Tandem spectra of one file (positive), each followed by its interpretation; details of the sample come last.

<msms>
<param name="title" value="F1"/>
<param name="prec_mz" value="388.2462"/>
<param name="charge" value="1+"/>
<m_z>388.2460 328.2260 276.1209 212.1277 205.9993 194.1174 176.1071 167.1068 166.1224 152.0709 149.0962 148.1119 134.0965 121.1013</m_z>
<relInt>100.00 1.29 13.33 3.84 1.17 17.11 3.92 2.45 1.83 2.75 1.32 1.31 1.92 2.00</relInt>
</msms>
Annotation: C21H35NNaO4+; most likely C21H35NO4 as [M+Na]+. No structure assigned. This ion alone may not settle the call. tR 6.3 min.
Fragment ions: 134.0965 C9H12N+; 148.1119 C10H14N+; 149.0962 C10H13O+; 152.0709 C8H10NO2+; 166.1224 C10H16NO+; 167.1068 C10H15O2+; 176.1071 C11H14NO+; 194.1174 C11H16NO2+; 212.1277 C11H18NO3+; 276.1209 C13H19NNaO4+; 328.2260 C19H31NNaO2+ loss of C2H4O2; 388.2460 C21H35NNaO4+ (precursor)

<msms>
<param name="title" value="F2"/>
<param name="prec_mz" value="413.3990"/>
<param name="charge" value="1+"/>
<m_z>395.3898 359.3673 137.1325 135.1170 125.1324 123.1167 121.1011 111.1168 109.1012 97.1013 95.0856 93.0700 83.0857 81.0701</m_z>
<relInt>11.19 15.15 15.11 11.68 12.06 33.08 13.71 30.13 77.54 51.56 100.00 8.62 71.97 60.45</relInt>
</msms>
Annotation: C26H53O3+; most likely C26H52O3 as [M+H]+. No structure assigned. tR 6.4 min.
Fragment ions: 81.0701 C6H9+; 83.0857 C6H11+; 93.0700 C7H9+; 95.0856 C7H11+; 97.1013 C7H13+; 109.1012 C8H13+; 111.1168 C8H15+; 123.1167 C9H15+; 125.1324 C9H17+; 135.1170 C10H15+; 137.1325 C10H17+; 359.3673 C26H47+ loss of 3 H2O; 395.3898 C26H51O2+ loss of H2O

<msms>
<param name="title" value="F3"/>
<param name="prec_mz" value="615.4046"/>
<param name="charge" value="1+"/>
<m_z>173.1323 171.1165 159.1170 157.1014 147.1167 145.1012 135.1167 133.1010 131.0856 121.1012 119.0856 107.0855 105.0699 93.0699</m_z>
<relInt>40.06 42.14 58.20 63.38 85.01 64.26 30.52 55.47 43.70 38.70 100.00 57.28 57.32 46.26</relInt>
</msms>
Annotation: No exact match. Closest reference: Astaxanthin, CC(C=CC=C(C)C=CC1C(C)C(=O)C(=O)CC1(C)C)=CC=CC=C(C)C=CC=C(C)C=CC1C(C)C(=O)C(=O)CC1(C)C ([M+H]+ 597.3938), shifted by +18.0106 (+H2O). 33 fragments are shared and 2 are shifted. That gives C40H55O5+. Reads as water added: a hydrated form, or a less dehydrated ion of the same compound. The link is tentative. tR 6.4 min.
Fragment ions: 93.0699 C7H9+; 105.0699 C8H9+; 107.0855 C8H11+; 119.0856 C9H11+; 131.0856 C10H11+; 133.1010 C10H13+; 135.1167 C10H15+; 145.1012 C11H13+; 147.1167 C11H15+; 157.1014 C12H13+; 159.1170 C12H15+; 171.1165 C13H15+; 173.1323 C13H17+

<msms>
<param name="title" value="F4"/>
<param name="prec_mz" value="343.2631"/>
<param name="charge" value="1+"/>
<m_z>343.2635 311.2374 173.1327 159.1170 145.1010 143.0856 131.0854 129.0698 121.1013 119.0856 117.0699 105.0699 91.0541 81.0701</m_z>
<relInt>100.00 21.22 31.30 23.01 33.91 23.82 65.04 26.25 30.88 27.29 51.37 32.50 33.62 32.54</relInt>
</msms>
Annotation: The ion is C23H35O2+. tR 6.4 min.
Fragment ions: 81.0701 C6H9+; 91.0541 C7H7+; 105.0699 C8H9+; 117.0699 C9H9+; 119.0856 C9H11+; 129.0698 C10H9+; 131.0854 C10H11+; 143.0856 C11H11+; 145.1010 C11H13+; 159.1170 C12H15+; 173.1327 C13H17+; 311.2374 C22H31O+ loss of CH4O; 343.2635 C23H35O2+ (precursor)

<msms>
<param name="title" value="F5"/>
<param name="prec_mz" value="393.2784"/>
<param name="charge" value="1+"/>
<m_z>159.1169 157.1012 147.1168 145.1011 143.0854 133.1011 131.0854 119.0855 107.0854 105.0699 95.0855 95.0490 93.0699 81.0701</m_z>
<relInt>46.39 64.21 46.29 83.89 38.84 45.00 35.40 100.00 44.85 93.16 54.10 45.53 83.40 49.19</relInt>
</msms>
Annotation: C27H37O2+; most likely C27H36O2 as [M+H]+. No structure assigned. Likely class: Prenol lipids. tR 6.5 min.
Chance of each structure for C27H36O2 [M+H]+: 3-hydroxy-10'-apo-alpha-carotenal, CC(C=CC=O)=CC=CC=C(C)C=CC=C(C)C=CC1C(C)=CC(O)CC1(C)C 37%; not listed 63%
Fragment ions: 81.0701 C6H9+; 93.0699 C7H9+; 95.0490 C6H7O+; 95.0855 C7H11+; 105.0699 C8H9+; 107.0854 C8H11+; 119.0855 C9H11+; 131.0854 C10H11+; 133.1011 C10H13+; 143.0854 C11H11+; 145.1011 C11H13+; 147.1168 C11H15+; 157.1012 C12H13+; 159.1169 C12H15+

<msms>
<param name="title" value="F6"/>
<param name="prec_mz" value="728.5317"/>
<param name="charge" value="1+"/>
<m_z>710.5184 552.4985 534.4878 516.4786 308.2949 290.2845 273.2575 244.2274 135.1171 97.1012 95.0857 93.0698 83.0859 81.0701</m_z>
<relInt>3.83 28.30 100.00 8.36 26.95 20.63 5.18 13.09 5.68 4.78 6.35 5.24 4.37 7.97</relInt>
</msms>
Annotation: C40H74NO10+ fits the precursor and fragments; [M+H]+ of C40H73NO10. Structure not assigned. tR 6.5 min.
Fragment ions: 81.0701 C6H9+; 83.0859 C6H11+; 93.0698 C7H9+; 95.0857 C7H11+; 97.1012 C7H13+; 135.1171 C10H15+; 244.2274 C14H30NO2+; 273.2575 C20H33+; 290.2845 C20H36N+; 308.2949 C20H38NO+; 516.4786 C34H62NO2+; 534.4878 C34H64NO3+; 552.4985 C34H66NO4+

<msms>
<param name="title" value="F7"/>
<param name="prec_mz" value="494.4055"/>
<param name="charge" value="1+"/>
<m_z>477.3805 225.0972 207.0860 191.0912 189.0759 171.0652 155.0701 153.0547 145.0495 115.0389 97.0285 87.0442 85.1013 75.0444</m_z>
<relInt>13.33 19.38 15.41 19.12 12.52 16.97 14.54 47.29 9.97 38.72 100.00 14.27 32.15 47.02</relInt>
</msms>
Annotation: C26H56NO7+; most likely C26H52O7 as [M+NH4]+. No structure assigned. Likely class: Glycerolipids. tR 6.5 min.
Chance of each structure for C26H52O7 [M+NH4]+: CCCCCCCCCCCCCCCCCCOCC(O)COC1C(O)C(O)C(O)C1O (in silico) 11%; CC(C)CCCCCCCCCCCCCCCOCC(O)COC1C(O)C(O)C(O)C1O (in silico) 3%; not listed 86%
Fragment ions: 75.0444 C3H7O2+; 85.1013 C6H13+; 87.0442 C4H7O2+; 97.0285 C5H5O2+; 115.0389 C5H7O3+; 145.0495 C6H9O4+; 153.0547 C8H9O3+; 155.0701 C8H11O3+; 171.0652 C8H11O4+; 189.0759 C8H13O5+; 191.0912 C8H15O5+; 207.0860 C8H15O6+; 225.0972 C8H17O7+; 477.3805 C26H53O7+ loss of NH3

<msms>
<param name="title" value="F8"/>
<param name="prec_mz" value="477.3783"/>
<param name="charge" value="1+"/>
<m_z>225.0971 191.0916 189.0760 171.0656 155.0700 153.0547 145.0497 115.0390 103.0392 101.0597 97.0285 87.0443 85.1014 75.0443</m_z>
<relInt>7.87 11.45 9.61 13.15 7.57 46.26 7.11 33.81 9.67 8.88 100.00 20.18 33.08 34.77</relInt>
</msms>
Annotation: C26H53O7+; most likely C26H52O7 as [M+H]+. No structure assigned. Likely class: Glycerolipids. tR 6.5 min.
Chance of each structure for C26H52O7 [M+H]+: CCCCCCCCCCCCCCCCCCOCC(O)COC1C(O)C(O)C(O)C1O (in silico) 13%; CCCCCCCCCCCCCCCCCCOCC(CO)OC1OCC(O)C(O)C1O 4%; 2-(2-hydroxy-3-octadecoxypropoxy)oxane-3,4,5-triol, CCCCCCCCCCCCCCCCCCOCC(O)COC1OCC(O)C(O)C1O 3%; CC(C)CCCCCCCCCCCCCCCOCC(O)COC1C(O)C(O)C(O)C1O (in silico) 3%; not listed 77%
Fragment ions: 75.0443 C3H7O2+; 85.1014 C6H13+; 87.0443 C4H7O2+; 97.0285 C5H5O2+; 101.0597 C5H9O2+; 103.0392 C4H7O3+; 115.0390 C5H7O3+; 145.0497 C6H9O4+; 153.0547 C8H9O3+; 155.0700 C8H11O3+; 171.0656 C8H11O4+; 189.0760 C8H13O5+; 191.0916 C8H15O5+; 225.0971 C8H17O7+

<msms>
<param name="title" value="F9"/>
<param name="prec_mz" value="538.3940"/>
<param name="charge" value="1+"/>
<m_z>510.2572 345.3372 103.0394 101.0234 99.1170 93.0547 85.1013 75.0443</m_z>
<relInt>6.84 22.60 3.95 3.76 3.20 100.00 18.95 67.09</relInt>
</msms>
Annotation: C27H56NO9+; most likely C27H52O9 as [M+NH4]+. No structure assigned. Likely class: Organooxygen compounds. tR 6.7 min.
Chance of each structure for C27H52O9 [M+NH4]+: CCCCCCCCCCCCCCCCCCOCC(O)COC1OC(C(=O)O)C(O)C(O)C1O (in silico) 14%; CCCCCCCCCCCCCCCCCCOCC(CO)OC1OC(C(=O)O)C(O)C(O)C1O (in silico) 3%; not listed 83%
Fragment ions: 75.0443 C3H7O2+; 85.1013 C6H13+; 93.0547 C3H9O3+; 345.3372 C21H45O3+

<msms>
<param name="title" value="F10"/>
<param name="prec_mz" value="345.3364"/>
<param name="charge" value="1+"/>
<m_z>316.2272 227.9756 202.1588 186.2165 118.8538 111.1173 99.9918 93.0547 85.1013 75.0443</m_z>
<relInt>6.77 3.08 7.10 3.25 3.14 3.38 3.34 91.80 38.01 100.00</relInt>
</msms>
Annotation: Lipid MG O-18:0 (C21H44O3, [M+H]+); chains and positions are not fixed. tR 6.7 min.
Fragment ions: 75.0443 C3H7O2+; 85.1013 C6H13+; 93.0547 C3H9O3+

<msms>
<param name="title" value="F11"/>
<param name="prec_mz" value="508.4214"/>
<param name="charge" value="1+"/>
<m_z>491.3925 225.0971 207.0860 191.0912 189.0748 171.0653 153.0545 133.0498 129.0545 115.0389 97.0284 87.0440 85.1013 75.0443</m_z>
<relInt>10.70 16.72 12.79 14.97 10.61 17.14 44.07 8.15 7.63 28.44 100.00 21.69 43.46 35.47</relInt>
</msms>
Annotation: C27H58NO7+; most likely C27H54O7 as [M+NH4]+. No structure assigned. tR 6.8 min.
Fragment ions: 75.0443 C3H7O2+; 85.1013 C6H13+; 87.0440 C4H7O2+; 97.0284 C5H5O2+; 115.0389 C5H7O3+; 129.0545 C6H9O3+; 133.0498 C5H9O4+; 153.0545 C8H9O3+; 171.0653 C8H11O4+; 191.0912 C8H15O5+; 207.0860 C8H15O6+; 225.0971 C8H17O7+; 491.3925 C27H55O7+ loss of NH3

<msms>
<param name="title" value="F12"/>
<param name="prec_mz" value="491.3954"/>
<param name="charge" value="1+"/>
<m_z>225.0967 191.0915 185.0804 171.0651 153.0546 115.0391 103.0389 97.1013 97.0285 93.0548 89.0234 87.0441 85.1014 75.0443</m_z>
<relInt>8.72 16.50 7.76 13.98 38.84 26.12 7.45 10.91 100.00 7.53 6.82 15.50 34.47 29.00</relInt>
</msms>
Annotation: C27H55O7+; most likely C27H54O7 as [M+H]+. No structure assigned. tR 6.8 min.
Chance of each structure for C27H54O7 [M+H]+: CCCCCCCCC(C)CCCCCCCCCOCC(O)COC1C(O)C(O)C(O)C1O (in silico) 8%; CCCCCCCCCCCCCCCCCCCOCC(CO)OC1OCC(O)C(O)C1O 4%; CCCCCCCCCCCCCCCCCCCOCC(O)COC1C(O)C(O)C(O)C1O (in silico) 3%; not listed 85%
Fragment ions: 75.0443 C3H7O2+; 85.1014 C6H13+; 87.0441 C4H7O2+; 89.0234 C3H5O3+; 93.0548 C3H9O3+; 97.0285 C5H5O2+; 97.1013 C7H13+; 103.0389 C4H7O3+; 115.0391 C5H7O3+; 153.0546 C8H9O3+; 171.0651 C8H11O4+; 185.0804 C9H13O4+; 191.0915 C8H15O5+; 225.0967 C8H17O7+

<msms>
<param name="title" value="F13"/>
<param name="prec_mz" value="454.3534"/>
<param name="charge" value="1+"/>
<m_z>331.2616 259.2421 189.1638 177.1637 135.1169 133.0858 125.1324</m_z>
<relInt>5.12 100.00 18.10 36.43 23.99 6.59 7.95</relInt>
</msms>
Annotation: The ion is C26H48NO5+. Likely class: Prenol lipids. tR 7.0 min.
Fragment ions: 125.1324 C9H17+; 135.1169 C10H15+; 177.1637 C13H21+; 189.1638 C14H21+; 259.2421 C19H31+

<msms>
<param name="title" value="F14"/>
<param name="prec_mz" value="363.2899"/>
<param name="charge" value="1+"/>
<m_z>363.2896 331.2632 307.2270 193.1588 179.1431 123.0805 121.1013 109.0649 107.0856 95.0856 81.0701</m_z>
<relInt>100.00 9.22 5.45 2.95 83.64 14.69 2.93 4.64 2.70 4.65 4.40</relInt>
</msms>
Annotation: The ion is C23H39O3+. Likely class: Fatty Acyls. tR 7.1 min.
Fragment ions: 81.0701 C6H9+; 95.0856 C7H11+; 109.0649 C7H9O+; 123.0805 C8H11O+; 179.1431 C12H19O+; 307.2270 C19H31O3+ loss of C4H8; 331.2632 C22H35O2+ loss of CH4O; 363.2896 C23H39O3+ (precursor)

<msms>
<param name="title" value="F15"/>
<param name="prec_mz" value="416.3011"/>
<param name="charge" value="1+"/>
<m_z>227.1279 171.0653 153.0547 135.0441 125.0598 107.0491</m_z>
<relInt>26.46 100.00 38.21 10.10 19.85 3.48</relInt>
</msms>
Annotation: The ion is C22H42NO6+. Likely class: Carboxylic acids and derivatives. tR 7.2 min.
Fragment ions: 125.0598 C7H9O2+; 135.0441 C8H7O2+; 153.0547 C8H9O3+; 171.0653 C8H11O4+; 227.1279 C12H19O4+

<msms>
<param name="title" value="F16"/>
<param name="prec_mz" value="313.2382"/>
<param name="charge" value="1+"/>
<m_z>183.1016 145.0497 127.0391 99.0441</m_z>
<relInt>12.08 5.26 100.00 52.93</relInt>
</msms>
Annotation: C18H33O4+; most likely C18H32O4 as [M+H]+. No structure assigned. Likely class: Fatty Acyls. tR 7.2 min.
Fragment ions: 99.0441 C5H7O2+; 127.0391 C6H7O3+; 145.0497 C6H9O4+; 183.1016 C10H15O3+

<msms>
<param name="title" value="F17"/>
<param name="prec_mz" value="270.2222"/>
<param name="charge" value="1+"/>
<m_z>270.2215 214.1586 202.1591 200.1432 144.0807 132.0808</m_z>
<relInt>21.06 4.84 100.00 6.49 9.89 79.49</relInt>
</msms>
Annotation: The ion is C19H28N+. tR 7.2 min.
Fragment ions: 132.0808 C9H10N+; 144.0807 C10H10N+; 200.1432 C14H18N+ loss of C5H10; 202.1591 C14H20N+ loss of C5H8; 214.1586 C15H20N+ loss of C4H8; 270.2215 C19H28N+ (precursor)

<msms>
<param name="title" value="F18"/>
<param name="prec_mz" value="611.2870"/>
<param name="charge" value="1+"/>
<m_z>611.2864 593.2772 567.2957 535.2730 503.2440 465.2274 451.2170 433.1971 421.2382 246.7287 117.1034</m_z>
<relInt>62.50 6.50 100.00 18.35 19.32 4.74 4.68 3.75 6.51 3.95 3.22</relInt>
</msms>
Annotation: C35H39N4O6+; most likely C35H38N4O6 as [M+H]+. No structure assigned. Likely class: Tetrapyrroles and derivatives. tR 7.3 min.
Chance of each structure for C35H38N4O6 [M+H]+: CCC1c2cc3[nH]c4c(c3C)C(=O)C(C(=O)O)c4c3nc(cc4[nH]c(cc(n2)C1C)c(C(C)=O)c4C)C(C)C3CCC(=O)OC 19%; CCC1c2cc3[nH]c4c(c3C)C(=O)C(C(=O)OC)c4c3nc(cc4[nH]c(cc(n2)C1C)c(C(C)=O)c4C)C(C)C3CCC(=O)O 4%; not listed 77%
Fragment ions: 451.2170 C33H27N2+; 567.2957 C34H39N4O4+ loss of CO2; 593.2772 C35H37N4O5+ loss of H2O; 611.2864 C35H39N4O6+ (precursor)

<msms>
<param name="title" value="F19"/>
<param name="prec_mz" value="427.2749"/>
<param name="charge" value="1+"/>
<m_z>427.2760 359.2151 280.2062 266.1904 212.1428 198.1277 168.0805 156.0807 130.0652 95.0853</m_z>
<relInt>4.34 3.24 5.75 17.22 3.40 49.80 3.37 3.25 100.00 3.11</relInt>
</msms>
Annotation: C29H35N2O+; most likely C29H34N2O as [M+H]+. No structure assigned. Likely class: Indoles and derivatives. tR 7.3 min.
Fragment ions: 130.0652 C9H8N+; 198.1277 C14H16N+; 266.1904 C19H24N+; 280.2062 C20H26N+; 427.2760 C29H35N2O+ (precursor)

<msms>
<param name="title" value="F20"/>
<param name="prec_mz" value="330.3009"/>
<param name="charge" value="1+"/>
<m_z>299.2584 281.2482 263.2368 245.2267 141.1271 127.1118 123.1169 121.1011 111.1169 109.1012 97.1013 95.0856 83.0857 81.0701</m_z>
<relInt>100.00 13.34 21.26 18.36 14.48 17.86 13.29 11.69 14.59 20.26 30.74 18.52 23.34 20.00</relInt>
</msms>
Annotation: The ion is C19H40NO3+. Likely class: Fatty Acyls. tR 7.4 min.
Fragment ions: 81.0701 C6H9+; 83.0857 C6H11+; 95.0856 C7H11+; 97.1013 C7H13+; 109.1012 C8H13+; 111.1169 C8H15+; 123.1169 C9H15+; 127.1118 C8H15O+; 141.1271 C9H17O+; 245.2267 C18H29+ loss of CH11NO3; 263.2368 C18H31O+ loss of CH9NO2; 281.2482 C18H33O2+ loss of CH7NO; 299.2584 C18H35O3+ loss of CH5N

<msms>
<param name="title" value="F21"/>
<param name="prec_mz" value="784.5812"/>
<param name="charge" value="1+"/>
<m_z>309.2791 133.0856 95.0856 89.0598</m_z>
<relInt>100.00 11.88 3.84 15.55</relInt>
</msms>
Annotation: C40H82NO13+; most likely C40H78O13 as [M+NH4]+. No structure assigned. tR 7.4 min.
Chance of each structure for C40H78O13 [M+NH4]+: CCCCCCCCC=CCCCCCCCC(=O)OCCOCCOCCOCCOCCOCCOCCOCCOCCOCCOCCO (in silico) 20%; not listed 80%
Fragment ions: 89.0598 C4H9O2+; 133.0856 C6H13O3+; 309.2791 C20H37O2+

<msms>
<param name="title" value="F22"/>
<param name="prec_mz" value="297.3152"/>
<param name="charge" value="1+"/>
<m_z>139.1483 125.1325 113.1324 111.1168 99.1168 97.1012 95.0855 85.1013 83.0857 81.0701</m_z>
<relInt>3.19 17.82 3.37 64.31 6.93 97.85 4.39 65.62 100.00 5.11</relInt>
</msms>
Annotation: The ion is C20H41O+. tR 7.6 min.
Fragment ions: 81.0701 C6H9+; 83.0857 C6H11+; 85.1013 C6H13+; 95.0855 C7H11+; 97.1012 C7H13+; 99.1168 C7H15+; 111.1168 C8H15+; 125.1325 C9H17+

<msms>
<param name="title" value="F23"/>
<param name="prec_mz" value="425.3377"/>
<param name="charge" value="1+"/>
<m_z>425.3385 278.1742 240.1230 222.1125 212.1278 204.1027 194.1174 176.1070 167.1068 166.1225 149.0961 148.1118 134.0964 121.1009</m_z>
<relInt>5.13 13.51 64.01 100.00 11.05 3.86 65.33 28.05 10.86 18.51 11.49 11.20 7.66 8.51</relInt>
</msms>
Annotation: C24H45N2O4+; most likely C24H41NO4 as [M+NH4]+. No structure assigned. tR 7.6 min.
Fragment ions: 134.0964 C9H12N+; 148.1118 C10H14N+; 149.0961 C10H13O+; 166.1225 C10H16NO+; 167.1068 C10H15O2+; 176.1070 C11H14NO+; 194.1174 C11H16NO2+; 212.1278 C11H18NO3+; 222.1125 C12H16NO3+; 240.1230 C12H18NO4+; 425.3385 C24H45N2O4+ (precursor)

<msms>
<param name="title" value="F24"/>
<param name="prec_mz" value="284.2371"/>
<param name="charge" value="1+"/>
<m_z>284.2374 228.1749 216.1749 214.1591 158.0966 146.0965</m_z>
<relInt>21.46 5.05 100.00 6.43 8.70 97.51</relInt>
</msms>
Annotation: The ion is C20H30N+. tR 7.8 min.
Fragment ions: 146.0965 C10H12N+; 158.0966 C11H12N+; 214.1591 C15H20N+ loss of C5H10; 216.1749 C15H22N+ loss of C5H8; 228.1749 C16H22N+ loss of C4H8; 284.2374 C20H30N+ (precursor)

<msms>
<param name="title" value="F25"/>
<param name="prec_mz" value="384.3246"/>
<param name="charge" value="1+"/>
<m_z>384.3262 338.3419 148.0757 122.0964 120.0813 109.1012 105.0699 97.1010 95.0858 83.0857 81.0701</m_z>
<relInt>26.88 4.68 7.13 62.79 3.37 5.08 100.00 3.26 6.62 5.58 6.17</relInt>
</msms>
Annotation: C26H42NO+; most likely C26H41NO as [M+H]+. No structure assigned. Likely class: Fatty Acyls. tR 7.9 min.
Fragment ions: 81.0701 C6H9+; 83.0857 C6H11+; 95.0858 C7H11+; 105.0699 C8H9+; 109.1012 C8H13+; 122.0964 C8H12N+; 148.0757 C9H10NO+; 384.3262 C26H42NO+ (precursor)

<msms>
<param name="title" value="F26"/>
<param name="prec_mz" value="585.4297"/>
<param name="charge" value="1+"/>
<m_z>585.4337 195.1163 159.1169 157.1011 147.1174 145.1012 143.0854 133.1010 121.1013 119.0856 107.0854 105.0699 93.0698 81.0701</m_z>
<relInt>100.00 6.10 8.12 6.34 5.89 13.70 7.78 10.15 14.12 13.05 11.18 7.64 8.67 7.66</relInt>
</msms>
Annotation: Formula C40H56O3, ion [M+H]+. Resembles Antheraxanthin (CC(C=CC=C(C)C=CC1=C(C)CC(O)CC1(C)C)=CC=CC=C(C)C=CC=C(C)C=CC12OC1(C)CC(O)CC2(C)C) but not peak for peak; possibly an isomer. (Lipids and lipid-like molecules / Prenol lipids). tR 8.0 min.
Fragment ions: 93.0698 C7H9+; 105.0699 C8H9+; 107.0854 C8H11+; 119.0856 C9H11+; 133.1010 C10H13+; 143.0854 C11H11+; 145.1012 C11H13+; 147.1174 C11H15+; 157.1011 C12H13+; 159.1169 C12H15+; 195.1163 C15H15+; 585.4337 C40H57O3+ (precursor)

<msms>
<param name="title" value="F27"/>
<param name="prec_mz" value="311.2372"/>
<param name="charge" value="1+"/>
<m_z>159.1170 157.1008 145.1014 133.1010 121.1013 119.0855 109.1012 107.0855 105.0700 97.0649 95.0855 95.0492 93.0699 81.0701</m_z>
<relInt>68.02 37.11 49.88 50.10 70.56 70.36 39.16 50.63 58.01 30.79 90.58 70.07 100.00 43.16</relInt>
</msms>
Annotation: The ion is C22H31O+. tR 8.0 min.
Fragment ions: 81.0701 C6H9+; 93.0699 C7H9+; 95.0492 C6H7O+; 95.0855 C7H11+; 97.0649 C6H9O+; 105.0700 C8H9+; 107.0855 C8H11+; 109.1012 C8H13+; 119.0855 C9H11+; 133.1010 C10H13+; 145.1014 C11H13+; 157.1008 C12H13+; 159.1170 C12H15+

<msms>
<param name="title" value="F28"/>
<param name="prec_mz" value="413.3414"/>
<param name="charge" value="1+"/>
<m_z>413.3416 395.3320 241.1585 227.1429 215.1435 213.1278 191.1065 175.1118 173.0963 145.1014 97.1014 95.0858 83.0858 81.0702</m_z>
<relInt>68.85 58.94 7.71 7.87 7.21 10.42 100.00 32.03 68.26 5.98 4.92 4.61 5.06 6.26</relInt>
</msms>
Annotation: C28H45O2+; most likely C28H44O2 as [M+H]+. No structure assigned. Likely class: Steroids and steroid derivatives. tR 8.0 min.
Chance of each structure for C28H44O2 [M+H]+: CC(C)C(C)CCC(C)C1CCC2C3=C(CCC21C)C1(C)CCC(O)CC1=CC3=O (in silico) 20%; not listed 80%
Fragment ions: 81.0702 C6H9+; 83.0858 C6H11+; 95.0858 C7H11+; 97.1014 C7H13+; 145.1014 C11H13+; 173.0963 C12H13O+; 175.1118 C12H15O+; 191.1065 C12H15O2+; 213.1278 C15H17O+; 215.1435 C15H19O+; 227.1429 C16H19O+; 241.1585 C17H21O+; 395.3320 C28H43O+ loss of H2O; 413.3416 C28H45O2+ (precursor)

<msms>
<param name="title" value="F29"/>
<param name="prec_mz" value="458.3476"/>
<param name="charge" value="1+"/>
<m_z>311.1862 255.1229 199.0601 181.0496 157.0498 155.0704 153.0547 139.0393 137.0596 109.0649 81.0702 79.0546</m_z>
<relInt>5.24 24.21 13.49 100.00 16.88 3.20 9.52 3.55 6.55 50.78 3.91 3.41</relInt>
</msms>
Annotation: The ion is C25H48NO6+. tR 8.6 min.
Fragment ions: 109.0649 C7H9O+; 137.0596 C8H9O2+; 153.0547 C8H9O3+; 157.0498 C7H9O4+; 181.0496 C9H9O4+; 199.0601 C9H11O5+

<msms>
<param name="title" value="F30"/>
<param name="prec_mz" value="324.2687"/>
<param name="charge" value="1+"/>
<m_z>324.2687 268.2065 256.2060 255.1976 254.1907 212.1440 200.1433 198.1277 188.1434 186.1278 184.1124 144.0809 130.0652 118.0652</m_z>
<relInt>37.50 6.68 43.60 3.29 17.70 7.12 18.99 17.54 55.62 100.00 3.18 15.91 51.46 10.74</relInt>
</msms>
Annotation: The ion is C23H34N+. tR 8.6 min.
Fragment ions: 118.0652 C8H8N+; 130.0652 C9H8N+; 144.0809 C10H10N+; 186.1278 C13H16N+; 188.1434 C13H18N+; 198.1277 C14H16N+; 200.1433 C14H18N+; 212.1440 C15H18N+; 254.1907 C18H24N+ loss of C5H10; 256.2060 C18H26N+ loss of C5H8; 268.2065 C19H26N+ loss of C4H8; 324.2687 C23H34N+ (precursor)

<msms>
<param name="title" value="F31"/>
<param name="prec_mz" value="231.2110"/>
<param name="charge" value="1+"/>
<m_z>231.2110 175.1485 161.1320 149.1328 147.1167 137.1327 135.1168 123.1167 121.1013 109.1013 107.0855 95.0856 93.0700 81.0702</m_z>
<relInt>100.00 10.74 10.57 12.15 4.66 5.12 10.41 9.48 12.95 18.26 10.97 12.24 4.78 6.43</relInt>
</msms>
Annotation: The ion is C17H27+. tR 8.9 min.
Fragment ions: 81.0702 C6H9+; 93.0700 C7H9+; 95.0856 C7H11+; 107.0855 C8H11+; 109.1013 C8H13+; 123.1167 C9H15+; 135.1168 C10H15+ loss of C7H12; 137.1327 C10H17+ loss of C7H10; 147.1167 C11H15+ loss of C6H12; 149.1328 C11H17+ loss of C6H10; 161.1320 C12H17+ loss of C5H10; 175.1485 C13H19+ loss of C4H8; 231.2110 C17H27+ (precursor)

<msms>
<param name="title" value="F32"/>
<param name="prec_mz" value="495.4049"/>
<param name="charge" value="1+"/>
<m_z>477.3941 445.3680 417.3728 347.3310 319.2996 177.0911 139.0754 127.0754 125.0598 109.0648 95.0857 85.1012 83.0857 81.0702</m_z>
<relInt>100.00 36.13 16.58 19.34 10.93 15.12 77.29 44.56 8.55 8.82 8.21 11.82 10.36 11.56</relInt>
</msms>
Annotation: The ion is C30H55O5+. tR 8.9 min.
Fragment ions: 81.0702 C6H9+; 83.0857 C6H11+; 85.1012 C6H13+; 95.0857 C7H11+; 109.0648 C7H9O+; 125.0598 C7H9O2+; 127.0754 C7H11O2+; 139.0754 C8H11O2+; 177.0911 C11H13O2+; 319.2996 C22H39O+; 347.3310 C24H43O+; 417.3728 C28H49O2+ loss of C2H6O3; 445.3680 C29H49O3+ loss of CH6O2; 477.3941 C30H53O4+ loss of H2O

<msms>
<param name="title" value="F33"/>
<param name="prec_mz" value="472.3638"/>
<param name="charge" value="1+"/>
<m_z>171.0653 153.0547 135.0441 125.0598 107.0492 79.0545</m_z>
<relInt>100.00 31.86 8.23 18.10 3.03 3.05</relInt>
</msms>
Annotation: C26H50NO6+; most likely C26H46O6 as [M+NH4]+. No structure assigned. tR 9.0 min.
Fragment ions: 125.0598 C7H9O2+; 135.0441 C8H7O2+; 153.0547 C8H9O3+; 171.0653 C8H11O4+

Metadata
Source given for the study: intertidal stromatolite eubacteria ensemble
Acquired on: Q Exactive
Preparation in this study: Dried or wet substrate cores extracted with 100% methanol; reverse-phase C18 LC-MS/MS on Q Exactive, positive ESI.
Setting: Middle of pool
Method: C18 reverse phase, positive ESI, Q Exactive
Time: day 2
Core depth: 0-1cm
Material: stromatolite substrate core
Extract: methanol (100%)
Title: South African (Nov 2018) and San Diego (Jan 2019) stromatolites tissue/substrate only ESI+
